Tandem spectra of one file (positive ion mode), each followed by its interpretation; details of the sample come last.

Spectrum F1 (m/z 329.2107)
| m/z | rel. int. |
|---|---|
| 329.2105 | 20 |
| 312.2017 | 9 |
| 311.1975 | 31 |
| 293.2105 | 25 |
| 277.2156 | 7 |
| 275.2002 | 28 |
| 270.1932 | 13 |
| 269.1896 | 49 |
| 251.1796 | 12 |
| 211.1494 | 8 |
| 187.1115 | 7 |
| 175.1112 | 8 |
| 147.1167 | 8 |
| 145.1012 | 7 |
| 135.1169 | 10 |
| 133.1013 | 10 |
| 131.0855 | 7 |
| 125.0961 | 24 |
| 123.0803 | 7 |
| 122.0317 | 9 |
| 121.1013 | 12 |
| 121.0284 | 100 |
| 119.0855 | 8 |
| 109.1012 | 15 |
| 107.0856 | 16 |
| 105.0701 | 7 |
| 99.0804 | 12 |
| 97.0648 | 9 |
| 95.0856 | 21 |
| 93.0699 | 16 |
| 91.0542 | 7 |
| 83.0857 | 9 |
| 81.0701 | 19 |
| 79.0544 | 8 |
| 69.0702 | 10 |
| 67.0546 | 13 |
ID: Ion formula C21H29O3+; adduct and structure open. RT = 269 s.
Assigned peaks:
- 329.2105 C21H29O3+ precursor
- 275.2002 C18H27O2+ loss of C3H2O
- 269.1896 C19H25O+ loss of C2H4O2
- 251.1796 C19H23+ loss of C2H6O3
- 211.1494 C16H19+
- 187.1115 C13H15O+
- 175.1112 C12H15O+
- 147.1167 C11H15+
- 145.1012 C11H13+
- 135.1169 C10H15+
- 133.1013 C10H13+
- 131.0855 C10H11+
- 125.0961 C8H13O+
- 123.0803 C8H11O+
- 121.1013 C9H13+
- 121.0284 C7H5O2+
- 119.0855 C9H11+
- 109.1012 C8H13+
- 107.0856 C8H11+
- 105.0701 C8H9+
- 99.0804 C6H11O+
- 97.0648 C6H9O+
- 95.0856 C7H11+
- 93.0699 C7H9+
- 91.0542 C7H7+
- 83.0857 C6H11+
- 81.0701 C6H9+
- 79.0544 C6H7+
- 69.0702 C5H9+
- 67.0546 C5H7+

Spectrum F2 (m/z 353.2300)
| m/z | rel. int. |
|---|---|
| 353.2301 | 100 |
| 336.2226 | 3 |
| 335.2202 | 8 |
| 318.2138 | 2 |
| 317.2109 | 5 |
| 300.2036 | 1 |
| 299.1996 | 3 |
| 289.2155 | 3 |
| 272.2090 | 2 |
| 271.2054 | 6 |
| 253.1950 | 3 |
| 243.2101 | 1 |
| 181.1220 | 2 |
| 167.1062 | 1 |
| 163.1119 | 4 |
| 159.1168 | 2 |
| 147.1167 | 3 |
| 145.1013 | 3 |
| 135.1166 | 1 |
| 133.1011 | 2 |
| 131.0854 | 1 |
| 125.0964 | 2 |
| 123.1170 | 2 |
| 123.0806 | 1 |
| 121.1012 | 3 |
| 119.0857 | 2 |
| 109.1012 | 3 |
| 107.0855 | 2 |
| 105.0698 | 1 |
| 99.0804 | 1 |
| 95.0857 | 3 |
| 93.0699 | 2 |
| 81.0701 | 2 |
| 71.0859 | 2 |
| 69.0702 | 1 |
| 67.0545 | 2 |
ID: Ion formula C20H33O5+; adduct and structure open. This ion alone may not settle the call. RT = 270 s.
Assigned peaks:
- 353.2301 C20H33O5+ precursor
- 335.2202 C20H31O4+ loss of H2O
- 317.2109 C20H29O3+ loss of 2 H2O
- 299.1996 C20H27O2+ loss of 3 H2O
- 289.2155 C19H29O2+ loss of CH2O2 + H2O
- 271.2054 C19H27O+ loss of CH6O4
- 253.1950 C19H25+
- 243.2101 C18H27+
- 181.1220 C11H17O2+
- 167.1062 C10H15O2+
- 163.1119 C11H15O+
- 159.1168 C12H15+
- 147.1167 C11H15+
- 145.1013 C11H13+
- 135.1166 C10H15+
- 133.1011 C10H13+
- 131.0854 C10H11+
- 125.0964 C8H13O+
- 123.1170 C9H15+
- 123.0806 C8H11O+
- 121.1012 C9H13+
- 119.0857 C9H11+
- 109.1012 C8H13+
- 107.0855 C8H11+
- 105.0698 C8H9+
- 99.0804 C6H11O+
- 95.0857 C7H11+
- 93.0699 C7H9+
- 81.0701 C6H9+
- 71.0859 C5H11+
- 69.0702 C5H9+
- 67.0545 C5H7+

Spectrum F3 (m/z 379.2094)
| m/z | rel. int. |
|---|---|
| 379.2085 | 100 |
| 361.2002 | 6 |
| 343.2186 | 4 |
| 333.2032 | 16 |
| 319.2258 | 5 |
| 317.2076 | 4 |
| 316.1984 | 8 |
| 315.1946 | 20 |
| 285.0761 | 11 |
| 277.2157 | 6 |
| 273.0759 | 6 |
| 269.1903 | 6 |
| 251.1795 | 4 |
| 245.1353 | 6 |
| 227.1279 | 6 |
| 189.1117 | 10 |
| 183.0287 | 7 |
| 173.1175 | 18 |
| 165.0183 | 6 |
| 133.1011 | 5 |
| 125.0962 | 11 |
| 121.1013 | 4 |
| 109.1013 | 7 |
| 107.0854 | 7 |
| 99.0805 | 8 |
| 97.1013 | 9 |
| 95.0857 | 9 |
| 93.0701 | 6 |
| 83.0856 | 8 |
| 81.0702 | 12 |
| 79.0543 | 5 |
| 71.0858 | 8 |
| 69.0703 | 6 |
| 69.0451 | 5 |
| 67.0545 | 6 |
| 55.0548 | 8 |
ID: Ion C19H32NaO6+, likely [M+Na]+ of C19H32O6; structure open. This ion alone may not settle the call. RT = 271 s.
Assigned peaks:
- 379.2085 C19H32NaO6+ precursor
- 361.2002 C19H30NaO5+ loss of H2O
- 333.2032 C18H30NaO4+ loss of CH2O2
- 317.2076 C18H30NaO3+ loss of CH2O3
- 315.1946 C18H28NaO3+ loss of CH2O2 + H2O
- 245.1353 C10H22NaO5+
- 227.1279 C12H19O4+
- 189.1117 C9H17O4+
- 183.0287 C8H7O5+
- 173.1175 C9H17O3+
- 165.0183 C8H5O4+
- 133.1011 C10H13+
- 125.0962 C8H13O+
- 121.1013 C9H13+
- 109.1013 C8H13+
- 107.0854 C8H11+
- 99.0805 C6H11O+
- 97.1013 C7H13+
- 95.0857 C7H11+
- 93.0701 C7H9+
- 83.0856 C6H11+
- 81.0702 C6H9+
- 79.0543 C6H7+
- 71.0858 C5H11+
- 69.0703 C5H9+
- 67.0545 C5H7+
- 55.0548 C4H7+

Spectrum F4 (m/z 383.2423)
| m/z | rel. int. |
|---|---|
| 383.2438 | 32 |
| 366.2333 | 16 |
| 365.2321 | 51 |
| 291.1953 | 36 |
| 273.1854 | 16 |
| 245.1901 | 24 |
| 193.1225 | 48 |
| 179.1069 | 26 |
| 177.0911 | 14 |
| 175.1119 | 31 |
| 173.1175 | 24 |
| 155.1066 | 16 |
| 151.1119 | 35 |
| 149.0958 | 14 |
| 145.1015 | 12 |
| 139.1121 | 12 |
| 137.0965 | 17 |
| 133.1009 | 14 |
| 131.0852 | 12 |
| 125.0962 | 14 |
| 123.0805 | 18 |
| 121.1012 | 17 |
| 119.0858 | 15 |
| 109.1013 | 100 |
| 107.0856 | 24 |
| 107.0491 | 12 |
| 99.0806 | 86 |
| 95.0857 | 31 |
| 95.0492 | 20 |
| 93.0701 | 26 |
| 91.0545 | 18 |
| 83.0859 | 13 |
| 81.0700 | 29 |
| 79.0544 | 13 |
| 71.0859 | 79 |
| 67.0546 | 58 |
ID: Ion formula probably C21H35O6+. This ion alone may not settle the call. RT = 280 s.
Assigned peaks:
- 383.2438 C21H35O6+ precursor
- 365.2321 C21H33O5+ loss of H2O
- 291.1953 C18H27O3+ loss of C3H8O3
- 273.1854 C18H25O2+
- 245.1901 C17H25O+
- 193.1225 C12H17O2+
- 179.1069 C11H15O2+
- 177.0911 C11H13O2+
- 175.1119 C12H15O+
- 173.1175 C9H17O3+
- 155.1066 C9H15O2+
- 151.1119 C10H15O+
- 149.0958 C10H13O+
- 145.1015 C11H13+
- 139.1121 C9H15O+
- 137.0965 C9H13O+
- 133.1009 C10H13+
- 131.0852 C10H11+
- 125.0962 C8H13O+
- 123.0805 C8H11O+
- 121.1012 C9H13+
- 119.0858 C9H11+
- 109.1013 C8H13+
- 107.0856 C8H11+
- 107.0491 C7H7O+
- 99.0806 C6H11O+
- 95.0857 C7H11+
- 95.0492 C6H7O+
- 93.0701 C7H9+
- 91.0545 C7H7+
- 83.0859 C6H11+
- 81.0700 C6H9+
- 79.0544 C6H7+
- 71.0859 C5H11+
- 67.0546 C5H7+

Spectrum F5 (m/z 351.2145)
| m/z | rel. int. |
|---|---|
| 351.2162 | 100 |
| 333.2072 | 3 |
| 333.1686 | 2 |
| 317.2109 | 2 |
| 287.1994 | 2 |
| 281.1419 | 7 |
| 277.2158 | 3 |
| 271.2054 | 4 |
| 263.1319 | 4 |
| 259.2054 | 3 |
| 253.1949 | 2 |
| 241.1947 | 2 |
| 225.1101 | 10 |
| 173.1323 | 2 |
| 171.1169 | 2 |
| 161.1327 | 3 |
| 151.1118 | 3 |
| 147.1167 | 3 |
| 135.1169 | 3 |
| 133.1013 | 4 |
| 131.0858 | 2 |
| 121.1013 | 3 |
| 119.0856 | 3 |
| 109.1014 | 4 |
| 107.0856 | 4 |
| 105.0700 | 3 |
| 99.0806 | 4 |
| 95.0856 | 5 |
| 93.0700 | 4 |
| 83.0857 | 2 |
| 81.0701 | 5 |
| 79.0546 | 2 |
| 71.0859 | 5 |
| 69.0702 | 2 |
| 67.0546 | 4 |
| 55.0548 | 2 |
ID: Ion C18H32NaO5+, likely [M+Na]+ of C18H32O5; structure open. This ion alone may not settle the call. RT = 277 s.
Assigned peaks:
- 351.2162 C18H32NaO5+ precursor
- 287.1994 C17H28NaO2+ loss of CH2O2 + H2O
- 259.2054 C18H27O+ loss of H5NaO4
- 225.1101 C10H18NaO4+
- 173.1323 C13H17+
- 171.1169 C13H15+
- 161.1327 C12H17+
- 151.1118 C10H15O+
- 147.1167 C11H15+
- 135.1169 C10H15+
- 133.1013 C10H13+
- 131.0858 C10H11+
- 121.1013 C9H13+
- 119.0856 C9H11+
- 109.1014 C8H13+
- 107.0856 C8H11+
- 105.0700 C8H9+
- 99.0806 C6H11O+
- 95.0856 C7H11+
- 93.0700 C7H9+
- 83.0857 C6H11+
- 81.0701 C6H9+
- 79.0546 C6H7+
- 71.0859 C5H11+
- 69.0702 C5H9+
- 67.0546 C5H7+
- 55.0548 C4H7+

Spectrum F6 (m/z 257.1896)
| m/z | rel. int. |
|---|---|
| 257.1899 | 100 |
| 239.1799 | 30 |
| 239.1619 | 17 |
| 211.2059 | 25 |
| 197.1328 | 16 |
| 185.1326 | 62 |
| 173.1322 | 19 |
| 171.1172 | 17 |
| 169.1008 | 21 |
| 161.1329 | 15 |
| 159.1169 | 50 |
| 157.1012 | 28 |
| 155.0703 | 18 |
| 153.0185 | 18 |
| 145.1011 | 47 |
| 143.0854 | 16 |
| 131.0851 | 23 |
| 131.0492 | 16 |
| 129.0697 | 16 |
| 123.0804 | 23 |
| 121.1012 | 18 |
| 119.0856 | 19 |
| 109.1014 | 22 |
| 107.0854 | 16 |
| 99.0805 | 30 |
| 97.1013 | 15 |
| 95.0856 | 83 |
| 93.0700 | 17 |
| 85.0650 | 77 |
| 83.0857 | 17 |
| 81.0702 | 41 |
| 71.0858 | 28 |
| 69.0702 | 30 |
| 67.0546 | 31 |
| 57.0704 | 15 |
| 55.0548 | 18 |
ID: Ion formula C18H25O+; adduct and structure open. RT = 275 s.
Assigned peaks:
- 257.1899 C18H25O+ precursor
- 239.1799 C18H23+ loss of H2O
- 197.1328 C15H17+ loss of C3H8O
- 185.1326 C14H17+ loss of C4H8O
- 173.1322 C13H17+ loss of C5H8O
- 171.1172 C13H15+ loss of C5H10O
- 169.1008 C13H13+ loss of C5H12O
- 161.1329 C12H17+ loss of C6H8O
- 159.1169 C12H15+ loss of C6H10O
- 157.1012 C12H13+
- 145.1011 C11H13+
- 143.0854 C11H11+
- 131.0851 C10H11+
- 131.0492 C9H7O+
- 129.0697 C10H9+
- 123.0804 C8H11O+
- 121.1012 C9H13+
- 119.0856 C9H11+
- 109.1014 C8H13+
- 107.0854 C8H11+
- 99.0805 C6H11O+
- 97.1013 C7H13+
- 95.0856 C7H11+
- 93.0700 C7H9+
- 85.0650 C5H9O+
- 83.0857 C6H11+
- 81.0702 C6H9+
- 71.0858 C5H11+
- 69.0702 C5H9+
- 67.0546 C5H7+
- 57.0704 C4H9+
- 55.0548 C4H7+

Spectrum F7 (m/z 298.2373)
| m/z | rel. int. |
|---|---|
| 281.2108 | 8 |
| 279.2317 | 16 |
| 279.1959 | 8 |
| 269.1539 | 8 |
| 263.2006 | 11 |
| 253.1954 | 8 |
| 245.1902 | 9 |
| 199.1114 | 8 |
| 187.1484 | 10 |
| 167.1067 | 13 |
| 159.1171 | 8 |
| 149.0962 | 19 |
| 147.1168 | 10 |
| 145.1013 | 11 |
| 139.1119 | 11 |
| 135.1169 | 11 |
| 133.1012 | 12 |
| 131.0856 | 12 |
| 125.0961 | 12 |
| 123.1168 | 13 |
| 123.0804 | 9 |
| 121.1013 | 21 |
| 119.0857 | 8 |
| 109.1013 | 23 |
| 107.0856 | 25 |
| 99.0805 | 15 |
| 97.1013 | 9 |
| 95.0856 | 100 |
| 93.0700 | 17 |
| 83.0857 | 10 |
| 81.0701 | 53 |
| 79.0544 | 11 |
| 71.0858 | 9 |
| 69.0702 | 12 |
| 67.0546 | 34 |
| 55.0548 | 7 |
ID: Ion formula probably C17H32NO3+. This ion alone may not settle the call. RT = 269 s.
Assigned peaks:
- 281.2108 C17H29O3+ loss of NH3
- 263.2006 C17H27O2+ loss of H2O + NH3
- 245.1902 C17H25O+ loss of 2 H2O + NH3
- 187.1484 C14H19+
- 167.1067 C10H15O2+
- 159.1171 C12H15+
- 149.0962 C10H13O+
- 147.1168 C11H15+
- 145.1013 C11H13+
- 139.1119 C9H15O+
- 135.1169 C10H15+
- 133.1012 C10H13+
- 131.0856 C10H11+
- 125.0961 C8H13O+
- 123.1168 C9H15+
- 123.0804 C8H11O+
- 121.1013 C9H13+
- 119.0857 C9H11+
- 109.1013 C8H13+
- 107.0856 C8H11+
- 99.0805 C6H11O+
- 97.1013 C7H13+
- 95.0856 C7H11+
- 93.0700 C7H9+
- 83.0857 C6H11+
- 81.0701 C6H9+
- 79.0544 C6H7+
- 71.0858 C5H11+
- 69.0702 C5H9+
- 67.0546 C5H7+
- 55.0548 C4H7+

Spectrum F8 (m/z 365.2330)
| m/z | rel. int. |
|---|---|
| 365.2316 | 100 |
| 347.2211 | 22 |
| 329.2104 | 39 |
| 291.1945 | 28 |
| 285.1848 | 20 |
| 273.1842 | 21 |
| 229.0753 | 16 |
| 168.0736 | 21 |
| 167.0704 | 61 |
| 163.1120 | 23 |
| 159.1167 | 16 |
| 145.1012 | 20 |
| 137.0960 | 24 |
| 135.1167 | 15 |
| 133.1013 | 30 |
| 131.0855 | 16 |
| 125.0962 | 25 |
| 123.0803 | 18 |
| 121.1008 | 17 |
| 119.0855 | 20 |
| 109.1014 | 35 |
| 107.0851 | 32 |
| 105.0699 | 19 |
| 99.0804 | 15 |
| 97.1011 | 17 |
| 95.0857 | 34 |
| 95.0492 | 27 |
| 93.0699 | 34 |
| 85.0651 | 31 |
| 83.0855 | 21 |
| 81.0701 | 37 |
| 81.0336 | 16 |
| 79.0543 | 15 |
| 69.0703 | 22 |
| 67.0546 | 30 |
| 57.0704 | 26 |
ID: Ion formula probably C21H33O5+. RT = 274 s.
Assigned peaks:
- 365.2316 C21H33O5+ precursor
- 347.2211 C21H31O4+ loss of H2O
- 329.2104 C21H29O3+ loss of 2 H2O
- 291.1945 C18H27O3+ loss of C3H6O2
- 285.1848 C19H25O2+ loss of C2H8O3
- 273.1842 C18H25O2+ loss of C3H8O3
- 167.0704 C9H11O3+
- 163.1120 C11H15O+
- 159.1167 C12H15+
- 145.1012 C11H13+
- 137.0960 C9H13O+
- 135.1167 C10H15+
- 133.1013 C10H13+
- 131.0855 C10H11+
- 125.0962 C8H13O+
- 123.0803 C8H11O+
- 121.1008 C9H13+
- 119.0855 C9H11+
- 109.1014 C8H13+
- 107.0851 C8H11+
- 105.0699 C8H9+
- 99.0804 C6H11O+
- 97.1011 C7H13+
- 95.0857 C7H11+
- 95.0492 C6H7O+
- 93.0699 C7H9+
- 85.0651 C5H9O+
- 83.0855 C6H11+
- 81.0701 C6H9+
- 81.0336 C5H5O+
- 79.0543 C6H7+
- 69.0703 C5H9+
- 67.0546 C5H7+
- 57.0704 C4H9+

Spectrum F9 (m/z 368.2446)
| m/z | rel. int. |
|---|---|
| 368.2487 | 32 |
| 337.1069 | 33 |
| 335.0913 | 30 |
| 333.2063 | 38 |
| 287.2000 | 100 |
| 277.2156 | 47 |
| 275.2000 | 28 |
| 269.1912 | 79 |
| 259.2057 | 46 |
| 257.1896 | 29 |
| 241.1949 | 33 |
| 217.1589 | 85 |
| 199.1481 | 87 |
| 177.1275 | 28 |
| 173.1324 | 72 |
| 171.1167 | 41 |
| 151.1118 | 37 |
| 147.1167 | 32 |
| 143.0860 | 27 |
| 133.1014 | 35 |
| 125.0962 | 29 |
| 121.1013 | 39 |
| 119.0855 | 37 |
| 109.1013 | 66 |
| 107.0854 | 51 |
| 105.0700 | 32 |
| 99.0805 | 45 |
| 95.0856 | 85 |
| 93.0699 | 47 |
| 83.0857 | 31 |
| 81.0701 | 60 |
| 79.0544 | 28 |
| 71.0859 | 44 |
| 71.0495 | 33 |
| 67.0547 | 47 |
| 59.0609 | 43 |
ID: Ion C20H34NO5+, likely [M+NH4]+ of C20H30O5; structure open. RT = 270 s.
Assigned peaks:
- 333.2063 C20H29O4+ loss of H2O + NH3
- 287.2000 C19H27O2+ loss of CH7NO3
- 277.2156 C18H29O2+ loss of C2H5NO3
- 275.2000 C18H27O2+ loss of C2H7NO3
- 269.1912 C19H25O+ loss of CH9NO4
- 259.2057 C18H27O+
- 257.1896 C18H25O+
- 241.1949 C18H25+
- 217.1589 C15H21O+
- 199.1481 C15H19+
- 177.1275 C12H17O+
- 173.1324 C13H17+
- 171.1167 C13H15+
- 151.1118 C10H15O+
- 147.1167 C11H15+
- 143.0860 C11H11+
- 133.1014 C10H13+
- 125.0962 C8H13O+
- 121.1013 C9H13+
- 119.0855 C9H11+
- 109.1013 C8H13+
- 107.0854 C8H11+
- 105.0700 C8H9+
- 99.0805 C6H11O+
- 95.0856 C7H11+
- 93.0699 C7H9+
- 83.0857 C6H11+
- 81.0701 C6H9+
- 79.0544 C6H7+
- 71.0859 C5H11+
- 71.0495 C4H7O+
- 67.0547 C5H7+

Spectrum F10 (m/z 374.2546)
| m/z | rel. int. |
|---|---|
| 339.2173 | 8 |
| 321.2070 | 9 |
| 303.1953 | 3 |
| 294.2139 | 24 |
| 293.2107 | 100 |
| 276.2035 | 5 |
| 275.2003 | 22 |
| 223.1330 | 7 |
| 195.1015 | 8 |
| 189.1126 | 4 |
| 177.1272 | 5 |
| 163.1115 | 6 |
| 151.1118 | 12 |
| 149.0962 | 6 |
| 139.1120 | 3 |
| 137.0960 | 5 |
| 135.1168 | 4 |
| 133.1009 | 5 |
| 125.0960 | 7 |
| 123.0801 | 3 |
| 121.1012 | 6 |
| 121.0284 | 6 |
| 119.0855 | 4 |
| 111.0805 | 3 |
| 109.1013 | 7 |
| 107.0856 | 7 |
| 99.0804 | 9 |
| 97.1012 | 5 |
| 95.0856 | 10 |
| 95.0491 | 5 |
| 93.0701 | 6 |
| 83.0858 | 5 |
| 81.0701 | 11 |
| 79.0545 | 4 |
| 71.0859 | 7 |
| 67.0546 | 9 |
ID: Ion C19H36NO6+, likely [M+NH4]+ of C19H32O6; structure open. RT = 270 s.
Assigned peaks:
- 339.2173 C19H31O5+ loss of H2O + NH3
- 321.2070 C19H29O4+ loss of 2 H2O + NH3
- 293.2107 C18H29O3+ loss of CH7NO3
- 275.2003 C18H27O2+ loss of CH9NO4
- 195.1015 C11H15O3+
- 177.1272 C12H17O+
- 163.1115 C11H15O+
- 151.1118 C10H15O+
- 149.0962 C10H13O+
- 137.0960 C9H13O+
- 135.1168 C10H15+
- 133.1009 C10H13+
- 125.0960 C8H13O+
- 121.1012 C9H13+
- 121.0284 C7H5O2+
- 119.0855 C9H11+
- 109.1013 C8H13+
- 107.0856 C8H11+
- 99.0804 C6H11O+
- 97.1012 C7H13+
- 95.0856 C7H11+
- 95.0491 C6H7O+
- 93.0701 C7H9+
- 83.0858 C6H11+
- 81.0701 C6H9+
- 79.0545 C6H7+
- 71.0859 C5H11+
- 67.0546 C5H7+

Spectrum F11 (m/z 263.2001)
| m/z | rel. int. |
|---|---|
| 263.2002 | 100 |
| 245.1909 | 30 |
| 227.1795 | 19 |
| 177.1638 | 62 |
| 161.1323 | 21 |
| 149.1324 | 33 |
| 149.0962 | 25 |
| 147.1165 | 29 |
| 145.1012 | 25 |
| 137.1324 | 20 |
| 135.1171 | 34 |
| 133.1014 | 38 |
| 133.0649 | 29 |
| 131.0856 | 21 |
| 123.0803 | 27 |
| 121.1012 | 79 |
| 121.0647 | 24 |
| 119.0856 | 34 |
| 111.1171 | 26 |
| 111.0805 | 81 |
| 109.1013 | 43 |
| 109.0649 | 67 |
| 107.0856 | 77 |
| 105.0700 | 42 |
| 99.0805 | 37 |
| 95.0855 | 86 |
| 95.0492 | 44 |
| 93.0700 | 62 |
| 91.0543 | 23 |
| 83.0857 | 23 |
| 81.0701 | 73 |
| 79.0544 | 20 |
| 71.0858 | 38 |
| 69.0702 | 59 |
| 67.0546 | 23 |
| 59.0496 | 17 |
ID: Ion formula C17H27O2+; adduct and structure open. RT = 271 s.
Assigned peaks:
- 263.2002 C17H27O2+ precursor
- 245.1909 C17H25O+ loss of H2O
- 227.1795 C17H23+ loss of 2 H2O
- 177.1638 C13H21+ loss of C4H6O2
- 161.1323 C12H17+
- 149.1324 C11H17+
- 149.0962 C10H13O+
- 147.1165 C11H15+
- 145.1012 C11H13+
- 137.1324 C10H17+
- 135.1171 C10H15+
- 133.1014 C10H13+
- 133.0649 C9H9O+
- 131.0856 C10H11+
- 123.0803 C8H11O+
- 121.1012 C9H13+
- 121.0647 C8H9O+
- 119.0856 C9H11+
- 111.1171 C8H15+
- 111.0805 C7H11O+
- 109.1013 C8H13+
- 109.0649 C7H9O+
- 107.0856 C8H11+
- 105.0700 C8H9+
- 99.0805 C6H11O+
- 95.0855 C7H11+
- 95.0492 C6H7O+
- 93.0700 C7H9+
- 91.0543 C7H7+
- 83.0857 C6H11+
- 81.0701 C6H9+
- 79.0544 C6H7+
- 71.0858 C5H11+
- 69.0702 C5H9+
- 67.0546 C5H7+
- 59.0496 C3H7O+

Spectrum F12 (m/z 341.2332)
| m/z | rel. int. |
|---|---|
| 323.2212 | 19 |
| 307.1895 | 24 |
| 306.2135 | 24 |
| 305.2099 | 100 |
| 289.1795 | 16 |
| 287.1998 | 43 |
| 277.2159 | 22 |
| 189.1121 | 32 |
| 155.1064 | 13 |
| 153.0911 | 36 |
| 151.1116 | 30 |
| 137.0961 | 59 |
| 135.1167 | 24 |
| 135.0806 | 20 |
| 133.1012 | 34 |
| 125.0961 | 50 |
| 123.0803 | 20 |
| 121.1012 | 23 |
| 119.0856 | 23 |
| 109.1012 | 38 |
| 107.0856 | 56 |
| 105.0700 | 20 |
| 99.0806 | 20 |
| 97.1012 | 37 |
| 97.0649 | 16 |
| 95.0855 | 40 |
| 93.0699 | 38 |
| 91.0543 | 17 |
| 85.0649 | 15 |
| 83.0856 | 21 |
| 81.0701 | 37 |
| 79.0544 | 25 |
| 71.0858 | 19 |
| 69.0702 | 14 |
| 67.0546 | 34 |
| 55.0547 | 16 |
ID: Ion formula C19H33O5+; adduct and structure open. RT = 276 s.
Assigned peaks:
- 323.2212 C19H31O4+ loss of H2O
- 307.1895 C18H27O4+ loss of CH6O
- 305.2099 C19H29O3+ loss of 2 H2O
- 289.1795 C18H25O3+ loss of CH8O2
- 287.1998 C19H27O2+ loss of 3 H2O
- 277.2159 C18H29O2+ loss of CH2O2 + H2O
- 189.1121 C9H17O4+
- 155.1064 C9H15O2+
- 153.0911 C9H13O2+
- 151.1116 C10H15O+
- 137.0961 C9H13O+
- 135.1167 C10H15+
- 135.0806 C9H11O+
- 133.1012 C10H13+
- 125.0961 C8H13O+
- 123.0803 C8H11O+
- 121.1012 C9H13+
- 119.0856 C9H11+
- 109.1012 C8H13+
- 107.0856 C8H11+
- 105.0700 C8H9+
- 99.0806 C6H11O+
- 97.1012 C7H13+
- 97.0649 C6H9O+
- 95.0855 C7H11+
- 93.0699 C7H9+
- 91.0543 C7H7+
- 85.0649 C5H9O+
- 83.0856 C6H11+
- 81.0701 C6H9+
- 79.0544 C6H7+
- 71.0858 C5H11+
- 69.0702 C5H9+
- 67.0546 C5H7+
- 55.0547 C4H7+

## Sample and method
Organism: Mus musculus
Acquired on: Q Exactive
Preparation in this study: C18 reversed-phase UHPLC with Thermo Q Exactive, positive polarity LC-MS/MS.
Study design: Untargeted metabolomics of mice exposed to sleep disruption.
Treatment: sleep disruption (group not specified)
Strain: C57BL/6N
Method: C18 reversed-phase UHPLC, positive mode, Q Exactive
Title: ONR MouseStudy
